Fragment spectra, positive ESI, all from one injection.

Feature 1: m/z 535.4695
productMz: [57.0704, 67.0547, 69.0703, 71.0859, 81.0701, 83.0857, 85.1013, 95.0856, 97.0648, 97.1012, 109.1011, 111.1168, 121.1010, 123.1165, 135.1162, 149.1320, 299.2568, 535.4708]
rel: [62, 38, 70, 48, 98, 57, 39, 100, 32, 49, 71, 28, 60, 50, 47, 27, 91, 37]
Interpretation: Composition C34H63O4+; not identified further. Class: Glycerolipids. (p = 0.99). tR 25.2 min.
Peak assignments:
535.4708 C34H63O4+ precursor
299.2568 C18H35O3+
149.1320 C11H17+
135.1162 C10H15+
121.1010 C9H13+
111.1168 C8H15+
109.1011 C8H13+
97.1012 C7H13+
97.0648 C6H9O+
95.0856 C7H11+
85.1013 C6H13+
83.0857 C6H11+
81.0701 C6H9+
71.0859 C5H11+
69.0703 C5H9+
67.0547 C5H7+
57.0704 C4H9+

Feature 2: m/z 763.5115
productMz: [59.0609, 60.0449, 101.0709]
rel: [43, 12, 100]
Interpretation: Unassigned. tR 25.4 min.

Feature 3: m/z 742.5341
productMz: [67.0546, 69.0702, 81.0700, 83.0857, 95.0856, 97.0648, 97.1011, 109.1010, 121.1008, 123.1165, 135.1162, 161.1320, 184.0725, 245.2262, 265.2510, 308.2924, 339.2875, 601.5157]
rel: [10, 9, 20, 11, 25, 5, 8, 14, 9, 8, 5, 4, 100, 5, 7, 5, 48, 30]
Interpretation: Composition C41H77NO8P+; not identified further. Class: Glycerophospholipids. (p = 1.00). tR 25.4 min.
Peak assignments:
245.2262 C18H29+
184.0725 C5H15NO4P+
161.1320 C12H17+
135.1162 C10H15+
121.1008 C9H13+
109.1010 C8H13+
97.1011 C7H13+
97.0648 C6H9O+
95.0856 C7H11+
83.0857 C6H11+
81.0700 C6H9+
69.0702 C5H9+
67.0546 C5H7+

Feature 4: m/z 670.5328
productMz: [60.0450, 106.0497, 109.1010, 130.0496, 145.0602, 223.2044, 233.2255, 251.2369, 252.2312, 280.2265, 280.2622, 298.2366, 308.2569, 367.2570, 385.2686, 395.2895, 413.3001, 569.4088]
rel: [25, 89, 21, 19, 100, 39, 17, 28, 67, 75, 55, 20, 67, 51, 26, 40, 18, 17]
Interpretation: Likely formula C37H68N2O7 ([M+NH4]+, ion C37H72N3O7+). Class: Carboxylic acids and derivatives. (p = 0.94). tR 25.4 min.
Peak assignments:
413.3001 C22H41N2O5+
395.2895 C22H39N2O4+
385.2686 C20H37N2O5+
298.2366 C17H32NO3+
280.2622 C18H34NO+
280.2265 C17H30NO2+
252.2312 C16H30NO+
251.2369 C17H31O+
233.2255 C17H29+
145.0602 C5H9N2O3+
130.0496 C5H8NO3+
109.1010 C8H13+
106.0497 C3H8NO3+
60.0450 C2H6NO+

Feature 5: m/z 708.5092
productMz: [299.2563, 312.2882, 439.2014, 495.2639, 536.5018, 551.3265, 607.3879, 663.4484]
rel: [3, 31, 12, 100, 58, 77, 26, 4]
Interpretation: No annotation. tR 25.5 min.

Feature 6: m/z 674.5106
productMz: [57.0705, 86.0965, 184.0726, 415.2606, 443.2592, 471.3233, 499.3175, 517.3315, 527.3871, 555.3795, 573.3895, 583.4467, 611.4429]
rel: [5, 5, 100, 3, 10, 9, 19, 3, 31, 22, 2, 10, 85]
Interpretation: Formula only (level 4): ion C37H73NO7P+; adduct uncertain. tR 25.5 min.
Peak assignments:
611.4429 C35H64O6P+ (C2H9NO lost)
583.4467 C34H64O5P+ (C3H9NO2 lost)
527.3871 C30H56O5P+
471.3233 C26H48O5P+
184.0726 C5H15NO4P+
86.0965 C5H12N+
57.0705 C4H9+

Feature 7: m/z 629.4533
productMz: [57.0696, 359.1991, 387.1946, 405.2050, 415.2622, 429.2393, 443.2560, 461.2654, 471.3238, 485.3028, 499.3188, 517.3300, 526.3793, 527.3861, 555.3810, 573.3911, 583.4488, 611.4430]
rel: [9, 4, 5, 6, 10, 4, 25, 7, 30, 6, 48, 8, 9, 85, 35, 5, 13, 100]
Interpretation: No annotation. tR 25.5 min.

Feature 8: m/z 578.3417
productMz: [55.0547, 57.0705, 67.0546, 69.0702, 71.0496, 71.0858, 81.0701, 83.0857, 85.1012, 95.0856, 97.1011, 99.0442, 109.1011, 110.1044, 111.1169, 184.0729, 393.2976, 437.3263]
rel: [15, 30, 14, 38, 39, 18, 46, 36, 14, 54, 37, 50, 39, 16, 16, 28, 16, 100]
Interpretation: Composition C28H53NO9P+; not identified further. Class: Glycerophospholipids. (p = 0.98). tR 25.5 min.
Peak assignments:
437.3263 C26H45O5+
184.0729 C5H15NO4P+
111.1169 C8H15+
109.1011 C8H13+
99.0442 C5H7O2+
97.1011 C7H13+
95.0856 C7H11+
85.1012 C6H13+
83.0857 C6H11+
81.0701 C6H9+
71.0858 C5H11+
71.0496 C4H7O+
69.0702 C5H9+
67.0546 C5H7+
57.0705 C4H9+
55.0547 C4H7+

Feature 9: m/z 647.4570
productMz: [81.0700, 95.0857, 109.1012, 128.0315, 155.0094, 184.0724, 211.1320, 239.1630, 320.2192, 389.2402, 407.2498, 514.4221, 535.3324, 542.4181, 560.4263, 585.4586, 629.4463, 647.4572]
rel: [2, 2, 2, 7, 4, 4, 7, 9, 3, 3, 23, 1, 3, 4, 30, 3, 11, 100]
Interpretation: Likely formula C35H64N2O7 ([M+Na]+, ion C35H64N2NaO7+). Class: Carboxylic acids and derivatives. (p = 1.00). tR 25.8 min.
Peak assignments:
647.4572 C35H64N2NaO7+ precursor
585.4586 C34H62N2NaO4+ (CH2O3 lost)
560.4263 C32H59NNaO5+ (C3H5NO2 lost)
514.4221 C31H57NNaO3+
407.2498 C20H36N2NaO5+
389.2402 C20H34N2NaO4+
320.2192 C17H31NNaO3+
239.1630 C14H23O3+
211.1320 C12H19O3+
184.0724 C10H11NNaO+
128.0315 C3H7NNaO3+
109.1012 C8H13+
95.0857 C7H11+
81.0700 C6H9+
Ranked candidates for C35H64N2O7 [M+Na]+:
CCCCCC=CCCCCCCCC(=O)OC(CCCCCCC)CCCCCCC(=O)NCC(=O)NC(CO)C(=O)O (0.09)
CC(C)CCCCCCCC=CCCC(=O)OC(CCCCCCCCCC(C)C)CC(=O)NCC(=O)NC(CO)C(=O)O (in silico) (0.03)
something else (0.88)

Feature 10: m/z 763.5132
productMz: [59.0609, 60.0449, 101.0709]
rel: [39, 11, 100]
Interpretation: Unassigned. tR 25.9 min.

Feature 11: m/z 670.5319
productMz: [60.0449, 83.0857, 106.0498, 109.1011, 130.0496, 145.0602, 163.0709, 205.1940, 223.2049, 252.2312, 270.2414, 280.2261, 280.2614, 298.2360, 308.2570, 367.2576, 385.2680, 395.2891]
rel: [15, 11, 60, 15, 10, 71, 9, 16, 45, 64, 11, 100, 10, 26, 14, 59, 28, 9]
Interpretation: Likely formula C37H68N2O7 ([M+NH4]+, ion C37H72N3O7+). Class: Carboxylic acids and derivatives. (p = 0.96). tR 25.9 min.
Peak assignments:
395.2891 C22H39N2O4+
385.2680 C20H37N2O5+
367.2576 C20H35N2O4+
308.2570 C19H34NO2+
280.2261 C17H30NO2+
252.2312 C16H30NO+
223.2049 C15H27O+
205.1940 C15H25+
163.0709 C5H11N2O4+
145.0602 C5H9N2O3+
130.0496 C5H8NO3+
109.1011 C8H13+
106.0498 C3H8NO3+
83.0857 C6H11+
60.0449 C2H6NO+

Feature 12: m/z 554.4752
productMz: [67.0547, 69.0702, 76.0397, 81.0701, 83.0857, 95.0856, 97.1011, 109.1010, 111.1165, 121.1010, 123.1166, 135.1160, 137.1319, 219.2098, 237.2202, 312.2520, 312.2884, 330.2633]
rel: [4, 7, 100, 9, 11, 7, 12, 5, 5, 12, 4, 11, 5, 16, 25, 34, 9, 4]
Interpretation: Composition C33H64NO5+; not identified further. Class: Carboxylic acids and derivatives. (p = 1.00). tR 26.0 min.
Peak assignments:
312.2884 C19H38NO2+
312.2520 C18H34NO3+
237.2202 C16H29O+
219.2098 C16H27+
137.1319 C10H17+
135.1160 C10H15+
121.1010 C9H13+
111.1165 C8H15+
109.1010 C8H13+
97.1011 C7H13+
95.0856 C7H11+
83.0857 C6H11+
81.0701 C6H9+
76.0397 C2H6NO2+
69.0702 C5H9+
67.0547 C5H7+

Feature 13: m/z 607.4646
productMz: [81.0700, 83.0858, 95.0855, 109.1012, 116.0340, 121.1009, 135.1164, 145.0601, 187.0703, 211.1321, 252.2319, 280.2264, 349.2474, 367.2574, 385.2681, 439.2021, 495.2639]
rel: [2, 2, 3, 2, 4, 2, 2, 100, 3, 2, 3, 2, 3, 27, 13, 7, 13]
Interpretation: Composition C35H63N2O6+; not identified further. Another ion of the same compound would help confirm this. (p = 0.94). tR 26.0 min.
Peak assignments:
385.2681 C20H37N2O5+
145.0601 C5H9N2O3+
116.0340 C4H6NO3+

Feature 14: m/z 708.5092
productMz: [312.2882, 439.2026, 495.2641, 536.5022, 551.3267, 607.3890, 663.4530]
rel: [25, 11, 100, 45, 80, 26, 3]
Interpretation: Unknown. tR 26.2 min.

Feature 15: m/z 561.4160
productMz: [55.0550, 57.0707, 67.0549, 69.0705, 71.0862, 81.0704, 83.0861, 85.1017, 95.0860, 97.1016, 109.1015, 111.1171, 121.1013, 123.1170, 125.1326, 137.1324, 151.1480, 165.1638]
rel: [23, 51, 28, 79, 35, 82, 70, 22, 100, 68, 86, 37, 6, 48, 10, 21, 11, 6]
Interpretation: Composition C31H61O6S+; not identified further. Another ion of the same compound would help confirm this. (p = 0.91). tR 26.2 min.
Peak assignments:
165.1638 C12H21+
151.1480 C11H19+
137.1324 C10H17+
125.1326 C9H17+
121.1013 C9H13+
111.1171 C8H15+
109.1015 C8H13+
97.1016 C7H13+
95.0860 C7H11+
85.1017 C6H13+
83.0861 C6H11+
81.0704 C6H9+
71.0862 C5H11+
69.0705 C5H9+
67.0549 C5H7+
57.0707 C4H9+
55.0550 C4H7+

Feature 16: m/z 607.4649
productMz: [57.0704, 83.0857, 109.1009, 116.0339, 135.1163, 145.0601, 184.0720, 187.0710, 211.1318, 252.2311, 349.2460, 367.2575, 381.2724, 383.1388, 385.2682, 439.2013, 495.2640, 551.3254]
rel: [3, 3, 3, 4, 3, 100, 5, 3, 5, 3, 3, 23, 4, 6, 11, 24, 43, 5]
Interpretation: Composition C35H63N2O6+; not identified further. Another ion of the same compound would help confirm this. (p = 0.96). tR 26.4 min.
Peak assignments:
385.2682 C20H37N2O5+
367.2575 C20H35N2O4+
211.1318 C12H19O3+
145.0601 C5H9N2O3+

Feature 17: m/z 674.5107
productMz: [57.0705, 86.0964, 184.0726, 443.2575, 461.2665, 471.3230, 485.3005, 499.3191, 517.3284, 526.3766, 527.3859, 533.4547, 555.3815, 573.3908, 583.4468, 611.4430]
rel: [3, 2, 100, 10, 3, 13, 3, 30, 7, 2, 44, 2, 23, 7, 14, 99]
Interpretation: Level 4: C37H73NO7P+. tR 26.5 min.
Peak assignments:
611.4430 C35H64O6P+ (C2H9NO lost)
583.4468 C34H64O5P+ (C3H9NO2 lost)
573.3908 C31H58O7P+
527.3859 C30H56O5P+
517.3284 C27H50O7P+
471.3230 C26H48O5P+
184.0726 C5H15NO4P+

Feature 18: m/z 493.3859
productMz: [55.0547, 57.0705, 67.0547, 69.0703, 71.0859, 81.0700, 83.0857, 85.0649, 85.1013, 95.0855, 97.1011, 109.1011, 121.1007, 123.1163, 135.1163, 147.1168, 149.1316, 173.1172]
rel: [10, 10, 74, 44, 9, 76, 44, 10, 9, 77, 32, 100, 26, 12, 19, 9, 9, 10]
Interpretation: Composition C30H53O5+; not identified further. (p = 0.92). tR 26.6 min.
Peak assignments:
173.1172 C9H17O3+
149.1316 C11H17+
147.1168 C11H15+
135.1163 C10H15+
121.1007 C9H13+
109.1011 C8H13+
97.1011 C7H13+
95.0855 C7H11+
85.1013 C6H13+
85.0649 C5H9O+
83.0857 C6H11+
81.0700 C6H9+
71.0859 C5H11+
69.0703 C5H9+
67.0547 C5H7+
57.0705 C4H9+
55.0547 C4H7+

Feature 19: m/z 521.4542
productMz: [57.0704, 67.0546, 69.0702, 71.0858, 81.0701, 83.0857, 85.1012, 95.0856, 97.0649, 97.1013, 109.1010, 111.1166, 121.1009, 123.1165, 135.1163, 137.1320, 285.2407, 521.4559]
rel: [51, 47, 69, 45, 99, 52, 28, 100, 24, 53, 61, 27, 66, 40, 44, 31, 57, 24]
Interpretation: Likely formula C33H62O5 ([M+H-H2O]+, ion C33H61O4+). Class: Glycerolipids. (p = 0.91). tR 26.8 min.
Peak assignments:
521.4559 C33H61O4+ precursor
137.1320 C10H17+
135.1163 C10H15+
121.1009 C9H13+
111.1166 C8H15+
109.1010 C8H13+
97.1013 C7H13+
97.0649 C6H9O+
95.0856 C7H11+
85.1012 C6H13+
83.0857 C6H11+
81.0701 C6H9+
71.0858 C5H11+
69.0702 C5H9+
67.0546 C5H7+
57.0704 C4H9+

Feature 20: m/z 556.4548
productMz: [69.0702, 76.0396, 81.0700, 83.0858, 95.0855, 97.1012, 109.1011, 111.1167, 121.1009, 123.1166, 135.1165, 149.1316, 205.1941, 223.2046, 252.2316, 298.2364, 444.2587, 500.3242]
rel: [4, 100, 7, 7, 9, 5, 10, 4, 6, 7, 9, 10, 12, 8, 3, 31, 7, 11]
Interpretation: Likely formula C32H61NO6 ([M+H]+, ion C32H62NO6+). Class: Carboxylic acids and derivatives. (p = 0.96). tR 26.9 min.
Peak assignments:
298.2364 C17H32NO3+
223.2046 C15H27O+
205.1941 C15H25+
149.1316 C11H17+
135.1165 C10H15+
121.1009 C9H13+
109.1011 C8H13+
97.1012 C7H13+
95.0855 C7H11+
83.0858 C6H11+
81.0700 C6H9+
76.0396 C2H6NO2+
69.0702 C5H9+
Ranked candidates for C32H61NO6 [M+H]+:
CC(C)CCCCCCCCCC(O)CC(=O)OC(CCCCCCCCCC(C)C)CC(=O)NCC(=O)O (in silico) (0.14)
something else (0.86)

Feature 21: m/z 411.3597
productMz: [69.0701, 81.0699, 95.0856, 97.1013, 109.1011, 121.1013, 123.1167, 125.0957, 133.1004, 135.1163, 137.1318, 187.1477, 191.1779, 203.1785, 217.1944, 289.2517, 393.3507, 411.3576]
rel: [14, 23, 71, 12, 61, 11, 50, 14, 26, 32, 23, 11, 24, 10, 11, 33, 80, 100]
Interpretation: Not annotated. tR 26.9 min.

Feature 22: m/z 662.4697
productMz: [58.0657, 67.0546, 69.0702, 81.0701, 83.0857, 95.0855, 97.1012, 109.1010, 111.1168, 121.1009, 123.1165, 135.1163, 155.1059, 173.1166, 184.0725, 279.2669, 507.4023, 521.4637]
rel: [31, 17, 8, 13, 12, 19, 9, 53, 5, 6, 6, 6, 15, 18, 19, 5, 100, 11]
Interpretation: Composition C35H69NO8P+; not identified further. Class: Glycerophospholipids. (p = 0.90). tR 27.0 min.
Peak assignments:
507.4023 C31H55O5+
279.2669 C19H35O+
184.0725 C5H15NO4P+
173.1166 C9H17O3+
155.1059 C9H15O2+
135.1163 C10H15+
121.1009 C9H13+
111.1168 C8H15+
109.1010 C8H13+
97.1012 C7H13+
95.0855 C7H11+
83.0857 C6H11+
81.0701 C6H9+
69.0702 C5H9+
67.0546 C5H7+
58.0657 C3H8N+

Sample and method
Source: Maribacter aestuarii
Mass spectrometer: Q Exactive Plus
Preparation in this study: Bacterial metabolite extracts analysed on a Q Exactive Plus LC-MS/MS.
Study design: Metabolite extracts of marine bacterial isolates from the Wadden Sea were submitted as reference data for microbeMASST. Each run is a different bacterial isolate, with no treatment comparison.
Material: bacterial metabolite extract
Setting: Wadden Sea isolate
Title: microbeMASST submission MPI Bremen
Keywords: Bacteria, Metabolite extract
